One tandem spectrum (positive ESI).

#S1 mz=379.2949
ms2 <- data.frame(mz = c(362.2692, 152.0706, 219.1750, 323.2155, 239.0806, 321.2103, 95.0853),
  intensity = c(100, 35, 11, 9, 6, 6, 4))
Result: Ion C22H39N2O3+, likely [M+NH4]+ of C22H35NO3; structure open. Confidence 0.89. Retention time: 567 s.
Annotated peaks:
  152.0706 = C8H10NO2+
  219.1750 = C15H23O+
  362.2692 = C22H36NO3+ loss of NH3
Candidates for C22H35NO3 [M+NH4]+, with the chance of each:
  0.17 (4-acetamidophenyl) tetradecanoate, CCCCCCCCCCCCCC(=O)Oc1ccc(NC(C)=O)cc1
  0.09 methyl 4-(tetradecanoylamino)benzoate, CCCCCCCCCCCCCC(=O)Nc1ccc(C(=O)OC)cc1
  0.05 CCCCCCCCCCCCCC(=O)Nc1ccc2c(c1)OCCO2 (in silico)
  0.05 2-[4-(tetradecanoylamino)phenyl]acetic acid, CCCCCCCCCCCCCC(=O)Nc1ccc(CC(=O)O)cc1
  0.64 none of these

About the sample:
Source: Homo sapiens
Instrument: LTQ Velos ETD
Material: cerebrospinal fluid
Method: LC-MS/MS lipidomics, positive mode
Clinical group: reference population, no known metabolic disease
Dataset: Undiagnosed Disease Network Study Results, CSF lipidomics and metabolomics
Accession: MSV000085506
